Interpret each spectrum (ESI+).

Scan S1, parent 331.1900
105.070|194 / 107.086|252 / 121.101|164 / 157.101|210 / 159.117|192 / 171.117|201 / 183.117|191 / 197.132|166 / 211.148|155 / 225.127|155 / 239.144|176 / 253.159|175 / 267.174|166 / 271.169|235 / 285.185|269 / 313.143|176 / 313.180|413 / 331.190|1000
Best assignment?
Ion formula C20H27O4+; adduct and structure open. (p = 1.00). RT = 8.0 min.
Assigned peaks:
- 105.070 C8H9+
- 107.086 C8H11+
- 121.101 C9H13+
- 157.101 C12H13+
- 159.117 C12H15+
- 171.117 C13H15+
- 183.117 C14H15+
- 197.132 C15H17+
- 211.148 C16H19+
- 225.127 C16H17O+
- 239.144 C17H19O+
- 253.159 C18H21O+
- 267.174 C19H23O+
- 271.169 C18H23O2+
- 285.185 C19H25O2+
- 313.180 C20H25O3+
- 331.190 C20H27O4+ precursor

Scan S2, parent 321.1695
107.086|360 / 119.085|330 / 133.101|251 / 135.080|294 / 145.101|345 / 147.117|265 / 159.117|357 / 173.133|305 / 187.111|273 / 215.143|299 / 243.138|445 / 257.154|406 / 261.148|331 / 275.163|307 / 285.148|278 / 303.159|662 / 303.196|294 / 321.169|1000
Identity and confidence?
C18H25O5+; most likely C18H24O5 as [M+H]+. No structure assigned. (p = 0.89). RT = 8.1 min.
Assigned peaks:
- 107.086 C8H11+
- 119.085 C9H11+
- 133.101 C10H13+
- 135.080 C9H11O+
- 145.101 C11H13+
- 147.117 C11H15+
- 159.117 C12H15+
- 173.133 C13H17+
- 187.111 C13H15O+
- 215.143 C15H19O+
- 243.138 C16H19O2+
- 257.154 C17H21O2+
- 261.148 C16H21O3+
- 275.163 C17H23O3+
- 285.148 C18H21O3+
- 303.159 C18H23O4+
- 321.169 C18H25O5+ precursor

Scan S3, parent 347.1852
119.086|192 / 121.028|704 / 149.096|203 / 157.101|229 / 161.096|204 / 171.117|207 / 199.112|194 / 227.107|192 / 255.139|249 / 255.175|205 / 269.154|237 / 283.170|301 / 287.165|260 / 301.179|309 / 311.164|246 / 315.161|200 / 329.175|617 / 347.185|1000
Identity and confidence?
Ion formula C20H27O5+; adduct and structure open. (p = 1.00). RT = 8.2 min.
Assigned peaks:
- 119.086 C9H11+
- 121.028 C7H5O2+
- 149.096 C10H13O+
- 157.101 C12H13+
- 161.096 C11H13O+
- 171.117 C13H15+
- 199.112 C14H15O+
- 227.107 C15H15O2+
- 255.139 C17H19O2+
- 255.175 C18H23O+
- 269.154 C18H21O2+
- 283.170 C19H23O2+
- 287.165 C18H23O3+
- 311.164 C20H23O3+
- 329.175 C20H25O4+
- 347.185 C20H27O5+ precursor

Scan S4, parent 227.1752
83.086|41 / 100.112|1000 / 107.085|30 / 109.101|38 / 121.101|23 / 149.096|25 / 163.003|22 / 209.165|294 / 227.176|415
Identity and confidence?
Ion formula C12H23N2O2+; adduct and structure open. (p = 1.00). RT = 8.4 min.
Assigned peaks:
- 83.086 C6H11+
- 100.112 C6H14N+
- 209.165 C12H21N2O+
- 227.176 C12H23N2O2+ precursor

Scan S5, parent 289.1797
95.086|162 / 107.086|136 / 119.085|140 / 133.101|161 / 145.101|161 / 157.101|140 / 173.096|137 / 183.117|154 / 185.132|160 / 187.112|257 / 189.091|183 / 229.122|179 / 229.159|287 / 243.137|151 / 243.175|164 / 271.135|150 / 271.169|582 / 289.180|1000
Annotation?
Ion formula C18H25O3+; adduct and structure open. (p = 1.00). RT = 8.3 min.
Assigned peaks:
- 95.086 C7H11+
- 107.086 C8H11+
- 119.085 C9H11+
- 133.101 C10H13+
- 145.101 C11H13+
- 157.101 C12H13+
- 173.096 C12H13O+
- 183.117 C14H15+
- 185.132 C14H17+
- 187.112 C13H15O+
- 189.091 C12H13O2+
- 229.122 C15H17O2+
- 229.159 C16H21O+
- 243.137 C16H19O2+
- 243.175 C17H23O+
- 271.169 C18H23O2+
- 289.180 C18H25O3+ precursor

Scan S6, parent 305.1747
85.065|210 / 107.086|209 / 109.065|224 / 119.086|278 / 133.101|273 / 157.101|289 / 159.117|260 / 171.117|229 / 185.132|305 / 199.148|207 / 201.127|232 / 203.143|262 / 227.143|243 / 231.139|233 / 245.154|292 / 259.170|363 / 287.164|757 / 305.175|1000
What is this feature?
Ion formula C18H25O4+; adduct and structure open. (p = 1.00). RT = 8.2 min.
Assigned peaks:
- 85.065 C5H9O+
- 107.086 C8H11+
- 109.065 C7H9O+
- 119.086 C9H11+
- 133.101 C10H13+
- 157.101 C12H13+
- 159.117 C12H15+
- 171.117 C13H15+
- 185.132 C14H17+
- 199.148 C15H19+
- 201.127 C14H17O+
- 203.143 C14H19O+
- 227.143 C16H19O+
- 231.139 C15H19O2+
- 245.154 C16H21O2+
- 259.170 C17H23O2+
- 287.164 C18H23O3+
- 305.175 C18H25O4+ precursor

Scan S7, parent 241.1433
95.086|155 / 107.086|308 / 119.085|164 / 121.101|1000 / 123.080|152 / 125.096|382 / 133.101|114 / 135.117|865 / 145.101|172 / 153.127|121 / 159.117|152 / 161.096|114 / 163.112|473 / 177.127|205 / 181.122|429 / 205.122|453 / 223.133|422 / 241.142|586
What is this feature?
C13H21O4+; most likely C13H20O4 as [M+H]+. No structure assigned. (p = 0.96). RT = 8.4 min.
Assigned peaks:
- 95.086 C7H11+
- 107.086 C8H11+
- 119.085 C9H11+
- 121.101 C9H13+
- 123.080 C8H11O+
- 125.096 C8H13O+
- 133.101 C10H13+
- 135.117 C10H15+
- 145.101 C11H13+
- 153.127 C10H17O+
- 159.117 C12H15+
- 161.096 C11H13O+
- 163.112 C11H15O+
- 177.127 C12H17O+
- 181.122 C11H17O2+
- 205.122 C13H17O2+
- 223.133 C13H19O3+
- 241.142 C13H21O4+ precursor

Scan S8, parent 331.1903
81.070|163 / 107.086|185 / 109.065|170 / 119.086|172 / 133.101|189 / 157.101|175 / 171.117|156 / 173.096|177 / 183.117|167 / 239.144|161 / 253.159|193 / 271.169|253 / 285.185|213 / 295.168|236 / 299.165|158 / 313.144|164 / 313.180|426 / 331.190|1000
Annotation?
Ion formula C20H27O4+; adduct and structure open. (p = 0.99). RT = 8.4 min.
Assigned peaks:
- 81.070 C6H9+
- 107.086 C8H11+
- 109.065 C7H9O+
- 119.086 C9H11+
- 133.101 C10H13+
- 157.101 C12H13+
- 171.117 C13H15+
- 173.096 C12H13O+
- 183.117 C14H15+
- 239.144 C17H19O+
- 253.159 C18H21O+
- 271.169 C18H23O2+
- 285.185 C19H25O2+
- 299.165 C19H23O3+
- 313.180 C20H25O3+
- 331.190 C20H27O4+ precursor

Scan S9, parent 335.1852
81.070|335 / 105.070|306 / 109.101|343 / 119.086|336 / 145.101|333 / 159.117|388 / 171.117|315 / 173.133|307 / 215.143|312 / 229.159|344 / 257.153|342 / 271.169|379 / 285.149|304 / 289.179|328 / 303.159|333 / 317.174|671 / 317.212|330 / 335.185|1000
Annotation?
Ion formula C19H27O5+; adduct and structure open. (p = 0.99). RT = 8.2 min.
Assigned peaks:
- 81.070 C6H9+
- 105.070 C8H9+
- 109.101 C8H13+
- 119.086 C9H11+
- 145.101 C11H13+
- 159.117 C12H15+
- 171.117 C13H15+
- 173.133 C13H17+
- 215.143 C15H19O+
- 229.159 C16H21O+
- 257.153 C17H21O2+
- 271.169 C18H23O2+
- 285.149 C18H21O3+
- 289.179 C18H25O3+
- 303.159 C18H23O4+
- 317.174 C19H25O4+
- 335.185 C19H27O5+ precursor

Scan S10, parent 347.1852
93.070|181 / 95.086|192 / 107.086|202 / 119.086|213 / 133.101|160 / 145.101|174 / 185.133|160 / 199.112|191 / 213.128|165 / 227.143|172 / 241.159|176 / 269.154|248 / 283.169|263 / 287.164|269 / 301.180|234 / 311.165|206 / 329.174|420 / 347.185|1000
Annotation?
Ion formula C20H27O5+; adduct and structure open. (p = 1.00). RT = 8.1 min.
Assigned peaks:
- 93.070 C7H9+
- 95.086 C7H11+
- 107.086 C8H11+
- 119.086 C9H11+
- 133.101 C10H13+
- 145.101 C11H13+
- 185.133 C14H17+
- 199.112 C14H15O+
- 213.128 C15H17O+
- 227.143 C16H19O+
- 241.159 C17H21O+
- 269.154 C18H21O2+
- 283.169 C19H23O2+
- 287.164 C18H23O3+
- 301.180 C19H25O3+
- 311.165 C20H23O3+
- 329.174 C20H25O4+
- 347.185 C20H27O5+ precursor

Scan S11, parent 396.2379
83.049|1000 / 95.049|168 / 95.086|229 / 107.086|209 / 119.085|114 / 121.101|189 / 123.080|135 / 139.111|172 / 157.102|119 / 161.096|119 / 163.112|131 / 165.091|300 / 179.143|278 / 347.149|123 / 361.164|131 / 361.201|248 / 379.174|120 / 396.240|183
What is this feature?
Ion formula C21H34NO6+; adduct and structure open. (p = 1.00). RT = 8.2 min.
Assigned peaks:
- 83.049 C5H7O+
- 95.049 C6H7O+
- 95.086 C7H11+
- 107.086 C8H11+
- 119.085 C9H11+
- 121.101 C9H13+
- 123.080 C8H11O+
- 139.111 C9H15O+
- 157.102 C12H13+
- 161.096 C11H13O+
- 163.112 C11H15O+
- 165.091 C10H13O2+
- 179.143 C12H19O+
- 361.201 C21H29O5+
- 396.240 C21H34NO6+ precursor

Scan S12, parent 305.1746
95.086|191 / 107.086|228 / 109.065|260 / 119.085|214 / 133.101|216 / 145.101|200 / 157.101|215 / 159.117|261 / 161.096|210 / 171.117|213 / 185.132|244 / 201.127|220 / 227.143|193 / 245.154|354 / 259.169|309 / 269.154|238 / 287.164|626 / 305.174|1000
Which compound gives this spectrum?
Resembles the [M+H]+ spectrum of parthenolide (C=C1C(=O)OC2C1CCC(C)=CCCC1(C)OC21, m/z 249.1485); the precursor differs by +C3H4O. Formula C18H24O4, [M+H]+. The formula is firmer than the structure. RT = 8.1 min.
Assigned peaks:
- 95.086 C7H11+
- 107.086 C8H11+
- 109.065 C7H9O+
- 119.085 C9H11+
- 133.101 C10H13+
- 145.101 C11H13+
- 157.101 C12H13+
- 159.117 C12H15+
- 161.096 C11H13O+
- 171.117 C13H15+
- 185.132 C14H17+
- 201.127 C14H17O+
- 227.143 C16H19O+
- 245.154 C16H21O2+
- 259.169 C17H23O2+
- 269.154 C18H21O2+
- 287.164 C18H23O3+
- 305.174 C18H25O4+ precursor

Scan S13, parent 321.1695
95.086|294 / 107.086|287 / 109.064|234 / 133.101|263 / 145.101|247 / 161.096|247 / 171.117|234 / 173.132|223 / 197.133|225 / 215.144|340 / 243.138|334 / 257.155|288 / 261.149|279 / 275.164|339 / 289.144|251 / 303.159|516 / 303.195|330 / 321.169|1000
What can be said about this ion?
C18H25O5+; most likely C18H24O5 as [M+H]+. No structure assigned. (p = 0.88). RT = 8.3 min.
Assigned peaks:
- 95.086 C7H11+
- 107.086 C8H11+
- 109.064 C7H9O+
- 133.101 C10H13+
- 145.101 C11H13+
- 161.096 C11H13O+
- 171.117 C13H15+
- 173.132 C13H17+
- 197.133 C15H17+
- 215.144 C15H19O+
- 243.138 C16H19O2+
- 257.155 C17H21O2+
- 261.149 C16H21O3+
- 275.164 C17H23O3+
- 289.144 C17H21O4+
- 303.159 C18H23O4+
- 321.169 C18H25O5+ precursor

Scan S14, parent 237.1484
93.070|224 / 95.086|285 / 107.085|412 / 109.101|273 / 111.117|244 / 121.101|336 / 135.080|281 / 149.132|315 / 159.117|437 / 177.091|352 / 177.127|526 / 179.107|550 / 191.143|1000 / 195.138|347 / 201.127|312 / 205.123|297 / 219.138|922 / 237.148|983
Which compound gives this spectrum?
C14H21O3+; most likely C14H20O3 as [M+H]+. No structure assigned. (p = 0.75). RT = 8.3 min.
Assigned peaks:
- 93.070 C7H9+
- 95.086 C7H11+
- 107.085 C8H11+
- 109.101 C8H13+
- 111.117 C8H15+
- 121.101 C9H13+
- 135.080 C9H11O+
- 149.132 C11H17+
- 159.117 C12H15+
- 177.091 C11H13O2+
- 177.127 C12H17O+
- 179.107 C11H15O2+
- 191.143 C13H19O+
- 195.138 C12H19O2+
- 201.127 C14H17O+
- 205.123 C13H17O2+
- 219.138 C14H19O2+
- 237.148 C14H21O3+ precursor

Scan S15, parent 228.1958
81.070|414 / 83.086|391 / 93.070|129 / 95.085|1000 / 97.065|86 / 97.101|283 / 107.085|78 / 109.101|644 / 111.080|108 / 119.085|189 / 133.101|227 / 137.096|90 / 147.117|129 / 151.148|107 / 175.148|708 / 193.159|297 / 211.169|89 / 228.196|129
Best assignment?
Ion formula C13H26NO2+; adduct and structure open. Likely class: Fatty Acyls. (p = 1.00). RT = 8.2 min.
Assigned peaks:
- 81.070 C6H9+
- 83.086 C6H11+
- 93.070 C7H9+
- 95.085 C7H11+
- 97.065 C6H9O+
- 97.101 C7H13+
- 107.085 C8H11+
- 109.101 C8H13+
- 111.080 C7H11O+
- 119.085 C9H11+
- 133.101 C10H13+
- 147.117 C11H15+
- 151.148 C11H19+
- 175.148 C13H19+
- 193.159 C13H21O+
- 211.169 C13H23O2+
- 228.196 C13H26NO2+ precursor

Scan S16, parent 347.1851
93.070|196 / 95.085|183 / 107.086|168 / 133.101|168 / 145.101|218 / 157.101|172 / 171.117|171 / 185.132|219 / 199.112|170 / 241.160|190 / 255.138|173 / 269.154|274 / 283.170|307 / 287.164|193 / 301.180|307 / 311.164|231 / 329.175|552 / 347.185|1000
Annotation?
Ion formula C20H27O5+; adduct and structure open. (p = 1.00). RT = 8.0 min.
Assigned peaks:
- 93.070 C7H9+
- 95.085 C7H11+
- 107.086 C8H11+
- 133.101 C10H13+
- 145.101 C11H13+
- 157.101 C12H13+
- 171.117 C13H15+
- 185.132 C14H17+
- 199.112 C14H15O+
- 241.160 C17H21O+
- 255.138 C17H19O2+
- 269.154 C18H21O2+
- 283.170 C19H23O2+
- 287.164 C18H23O3+
- 301.180 C19H25O3+
- 311.164 C20H23O3+
- 329.175 C20H25O4+
- 347.185 C20H27O5+ precursor

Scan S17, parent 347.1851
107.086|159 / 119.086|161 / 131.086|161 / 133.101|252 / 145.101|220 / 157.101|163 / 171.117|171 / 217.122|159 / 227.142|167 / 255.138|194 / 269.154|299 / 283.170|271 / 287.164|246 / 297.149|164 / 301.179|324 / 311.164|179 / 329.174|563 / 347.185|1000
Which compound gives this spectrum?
Ion formula C20H27O5+; adduct and structure open. (p = 0.99). RT = 8.3 min.
Assigned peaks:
- 107.086 C8H11+
- 119.086 C9H11+
- 131.086 C10H11+
- 133.101 C10H13+
- 145.101 C11H13+
- 157.101 C12H13+
- 171.117 C13H15+
- 217.122 C14H17O2+
- 227.142 C16H19O+
- 255.138 C17H19O2+
- 269.154 C18H21O2+
- 283.170 C19H23O2+
- 287.164 C18H23O3+
- 297.149 C19H21O3+
- 301.179 C19H25O3+
- 311.164 C20H23O3+
- 329.174 C20H25O4+
- 347.185 C20H27O5+ precursor

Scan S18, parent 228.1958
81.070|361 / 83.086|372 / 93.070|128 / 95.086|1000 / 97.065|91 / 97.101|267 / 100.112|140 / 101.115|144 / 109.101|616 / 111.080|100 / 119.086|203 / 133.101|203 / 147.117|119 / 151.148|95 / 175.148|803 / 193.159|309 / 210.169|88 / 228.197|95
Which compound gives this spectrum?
Ion formula C13H26NO2+; adduct and structure open. Likely class: Fatty Acyls. (p = 1.00). RT = 8.4 min.
Assigned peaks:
- 81.070 C6H9+
- 83.086 C6H11+
- 93.070 C7H9+
- 95.086 C7H11+
- 97.065 C6H9O+
- 97.101 C7H13+
- 100.112 C6H14N+
- 109.101 C8H13+
- 111.080 C7H11O+
- 119.086 C9H11+
- 133.101 C10H13+
- 147.117 C11H15+
- 151.148 C11H19+
- 175.148 C13H19+
- 193.159 C13H21O+
- 228.197 C13H26NO2+ precursor

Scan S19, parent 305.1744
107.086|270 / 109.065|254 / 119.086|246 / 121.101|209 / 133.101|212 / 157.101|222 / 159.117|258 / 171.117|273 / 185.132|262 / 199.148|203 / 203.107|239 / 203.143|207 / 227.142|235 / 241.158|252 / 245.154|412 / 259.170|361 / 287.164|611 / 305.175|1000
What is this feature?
Ion formula C18H25O4+; adduct and structure open. (p = 1.00). RT = 8.3 min.
Assigned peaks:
- 107.086 C8H11+
- 109.065 C7H9O+
- 119.086 C9H11+
- 121.101 C9H13+
- 133.101 C10H13+
- 157.101 C12H13+
- 159.117 C12H15+
- 171.117 C13H15+
- 185.132 C14H17+
- 199.148 C15H19+
- 203.107 C13H15O2+
- 203.143 C14H19O+
- 227.142 C16H19O+
- 241.158 C17H21O+
- 245.154 C16H21O2+
- 259.170 C17H23O2+
- 287.164 C18H23O3+
- 305.175 C18H25O4+ precursor

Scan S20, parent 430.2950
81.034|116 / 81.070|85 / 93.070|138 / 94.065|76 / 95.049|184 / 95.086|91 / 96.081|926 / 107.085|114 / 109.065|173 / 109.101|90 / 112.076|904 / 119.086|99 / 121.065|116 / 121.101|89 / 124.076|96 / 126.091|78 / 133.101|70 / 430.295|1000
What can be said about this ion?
Ion formula C26H40NO4+; adduct and structure open. (p = 1.00). RT = 8.3 min.
Assigned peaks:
- 81.034 C5H5O+
- 81.070 C6H9+
- 93.070 C7H9+
- 94.065 C6H8N+
- 95.049 C6H7O+
- 95.086 C7H11+
- 96.081 C6H10N+
- 107.085 C8H11+
- 109.065 C7H9O+
- 109.101 C8H13+
- 112.076 C6H10NO+
- 119.086 C9H11+
- 121.065 C8H9O+
- 121.101 C9H13+
- 124.076 C7H10NO+
- 126.091 C7H12NO+
- 133.101 C10H13+
- 430.295 C26H40NO4+ precursor

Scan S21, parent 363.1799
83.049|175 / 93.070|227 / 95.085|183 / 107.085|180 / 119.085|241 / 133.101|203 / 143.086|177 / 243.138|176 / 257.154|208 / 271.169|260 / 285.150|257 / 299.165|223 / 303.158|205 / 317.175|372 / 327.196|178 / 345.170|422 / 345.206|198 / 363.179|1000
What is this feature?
C20H27O6+; most likely C20H26O6 as [M+H]+. No structure assigned. (p = 0.83). RT = 8.3 min.
Assigned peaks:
- 83.049 C5H7O+
- 93.070 C7H9+
- 95.085 C7H11+
- 107.085 C8H11+
- 119.085 C9H11+
- 133.101 C10H13+
- 143.086 C11H11+
- 243.138 C16H19O2+
- 257.154 C17H21O2+
- 271.169 C18H23O2+
- 285.150 C18H21O3+
- 299.165 C19H23O3+
- 303.158 C18H23O4+
- 317.175 C19H25O4+
- 345.170 C20H25O5+
- 363.179 C20H27O6+ precursor

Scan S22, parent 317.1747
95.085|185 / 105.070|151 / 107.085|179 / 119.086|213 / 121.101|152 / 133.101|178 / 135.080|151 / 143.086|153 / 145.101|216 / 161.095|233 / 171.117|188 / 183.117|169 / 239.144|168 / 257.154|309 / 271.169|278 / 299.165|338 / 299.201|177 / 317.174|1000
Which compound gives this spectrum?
Ion formula C19H25O4+; adduct and structure open. (p = 1.00). RT = 8.0 min.
Assigned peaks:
- 95.085 C7H11+
- 105.070 C8H9+
- 107.085 C8H11+
- 119.086 C9H11+
- 121.101 C9H13+
- 133.101 C10H13+
- 135.080 C9H11O+
- 143.086 C11H11+
- 145.101 C11H13+
- 161.095 C11H13O+
- 171.117 C13H15+
- 183.117 C14H15+
- 239.144 C17H19O+
- 257.154 C17H21O2+
- 271.169 C18H23O2+
- 299.165 C19H23O3+
- 317.174 C19H25O4+ precursor

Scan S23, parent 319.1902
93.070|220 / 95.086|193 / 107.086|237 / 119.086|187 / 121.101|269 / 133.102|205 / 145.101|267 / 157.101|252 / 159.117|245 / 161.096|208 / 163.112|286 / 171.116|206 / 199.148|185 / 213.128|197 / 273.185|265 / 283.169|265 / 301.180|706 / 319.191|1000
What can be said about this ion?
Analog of parthenolide (C=C1C(=O)OC2C1CCC(C)=CCCC1(C)OC21); mass difference +70.0419, +C4H6O. Likely C19H26O4, observed as [M+H]+. The scaffold is a hypothesis. RT = 8.2 min.
Assigned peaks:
- 93.070 C7H9+
- 95.086 C7H11+
- 107.086 C8H11+
- 119.086 C9H11+
- 121.101 C9H13+
- 133.102 C10H13+
- 145.101 C11H13+
- 157.101 C12H13+
- 159.117 C12H15+
- 161.096 C11H13O+
- 163.112 C11H15O+
- 171.116 C13H15+
- 213.128 C15H17O+
- 273.185 C18H25O2+
- 283.169 C19H23O2+
- 301.180 C19H25O3+
- 319.191 C19H27O4+ precursor

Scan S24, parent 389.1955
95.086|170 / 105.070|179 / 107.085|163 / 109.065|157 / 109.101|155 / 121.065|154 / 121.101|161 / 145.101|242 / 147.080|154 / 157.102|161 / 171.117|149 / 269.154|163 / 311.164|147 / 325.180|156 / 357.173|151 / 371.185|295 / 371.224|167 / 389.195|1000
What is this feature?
Ion formula C22H29O6+; adduct and structure open. (p = 1.00). RT = 8.3 min.
Assigned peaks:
- 95.086 C7H11+
- 105.070 C8H9+
- 107.085 C8H11+
- 109.065 C7H9O+
- 109.101 C8H13+
- 121.065 C8H9O+
- 121.101 C9H13+
- 145.101 C11H13+
- 147.080 C10H11O+
- 157.102 C12H13+
- 171.117 C13H15+
- 269.154 C18H21O2+
- 311.164 C20H23O3+
- 325.180 C21H25O3+
- 371.185 C22H27O5+
- 389.195 C22H29O6+ precursor

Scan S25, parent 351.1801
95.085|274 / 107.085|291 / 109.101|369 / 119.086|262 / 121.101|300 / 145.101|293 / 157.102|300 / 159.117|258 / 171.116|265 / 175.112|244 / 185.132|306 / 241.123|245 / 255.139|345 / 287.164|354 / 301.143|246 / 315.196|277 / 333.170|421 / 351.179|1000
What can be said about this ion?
C19H27O6+; most likely C19H26O6 as [M+H]+. No structure assigned. (p = 0.86). RT = 8.1 min.
Assigned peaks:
- 95.085 C7H11+
- 107.085 C8H11+
- 109.101 C8H13+
- 119.086 C9H11+
- 121.101 C9H13+
- 145.101 C11H13+
- 157.102 C12H13+
- 159.117 C12H15+
- 171.116 C13H15+
- 175.112 C12H15O+
- 185.132 C14H17+
- 241.123 C16H17O2+
- 287.164 C18H23O3+
- 301.143 C18H21O4+
- 333.170 C19H25O5+
- 351.179 C19H27O6+ precursor

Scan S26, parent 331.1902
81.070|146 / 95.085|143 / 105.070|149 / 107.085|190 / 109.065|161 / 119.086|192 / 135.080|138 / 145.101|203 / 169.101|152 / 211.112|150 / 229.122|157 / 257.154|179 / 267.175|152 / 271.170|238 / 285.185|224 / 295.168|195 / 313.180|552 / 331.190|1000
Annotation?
Ion formula C20H27O4+; adduct and structure open. (p = 1.00). RT = 8.2 min.
Assigned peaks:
- 81.070 C6H9+
- 95.085 C7H11+
- 105.070 C8H9+
- 107.085 C8H11+
- 109.065 C7H9O+
- 119.086 C9H11+
- 135.080 C9H11O+
- 145.101 C11H13+
- 169.101 C13H13+
- 211.112 C15H15O+
- 229.122 C15H17O2+
- 257.154 C17H21O2+
- 267.175 C19H23O+
- 271.170 C18H23O2+
- 285.185 C19H25O2+
- 295.168 C20H23O2+
- 313.180 C20H25O3+
- 331.190 C20H27O4+ precursor

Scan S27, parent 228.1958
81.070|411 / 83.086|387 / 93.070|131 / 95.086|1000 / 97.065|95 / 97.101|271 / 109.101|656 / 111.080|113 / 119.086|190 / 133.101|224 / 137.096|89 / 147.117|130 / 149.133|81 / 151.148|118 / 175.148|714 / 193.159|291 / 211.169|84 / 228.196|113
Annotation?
Ion formula C13H26NO2+; adduct and structure open. Likely class: Fatty Acyls. (p = 1.00). RT = 8.3 min.
Assigned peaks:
- 81.070 C6H9+
- 83.086 C6H11+
- 93.070 C7H9+
- 95.086 C7H11+
- 97.065 C6H9O+
- 97.101 C7H13+
- 109.101 C8H13+
- 111.080 C7H11O+
- 119.086 C9H11+
- 133.101 C10H13+
- 147.117 C11H15+
- 149.133 C11H17+
- 151.148 C11H19+
- 175.148 C13H19+
- 193.159 C13H21O+
- 211.169 C13H23O2+
- 228.196 C13H26NO2+ precursor

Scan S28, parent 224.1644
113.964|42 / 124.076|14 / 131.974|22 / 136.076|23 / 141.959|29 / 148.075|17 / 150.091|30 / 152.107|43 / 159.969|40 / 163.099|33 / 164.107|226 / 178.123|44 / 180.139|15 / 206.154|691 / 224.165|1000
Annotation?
C13H22NO2+; most likely C13H21NO2 as [M+H]+. No structure assigned. (p = 0.87). RT = 8.0 min.
Assigned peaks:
- 150.091 C9H12NO+
- 152.107 C9H14NO+
- 164.107 C10H14NO+
- 178.123 C11H16NO+
- 206.154 C13H20NO+
- 224.165 C13H22NO2+ precursor

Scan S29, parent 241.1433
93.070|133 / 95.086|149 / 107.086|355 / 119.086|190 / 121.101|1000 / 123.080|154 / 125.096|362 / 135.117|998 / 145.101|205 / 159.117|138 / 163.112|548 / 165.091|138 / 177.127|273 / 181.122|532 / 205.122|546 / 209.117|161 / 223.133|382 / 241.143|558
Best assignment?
C13H21O4+; most likely C13H20O4 as [M+H]+. No structure assigned. (p = 0.96). RT = 8.1 min.
Assigned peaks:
- 93.070 C7H9+
- 95.086 C7H11+
- 107.086 C8H11+
- 119.086 C9H11+
- 121.101 C9H13+
- 123.080 C8H11O+
- 125.096 C8H13O+
- 135.117 C10H15+
- 145.101 C11H13+
- 159.117 C12H15+
- 163.112 C11H15O+
- 165.091 C10H13O2+
- 177.127 C12H17O+
- 181.122 C11H17O2+
- 205.122 C13H17O2+
- 209.117 C12H17O3+
- 223.133 C13H19O3+
- 241.143 C13H21O4+ precursor

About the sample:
Source given for the study: environmental samples
Mass spectrometer: Q Exactive
Extract: solid phase extraction (PPL), methanol
Method: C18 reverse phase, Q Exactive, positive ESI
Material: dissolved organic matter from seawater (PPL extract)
Dataset: Lab ETNP 2017 and 2018
Accession: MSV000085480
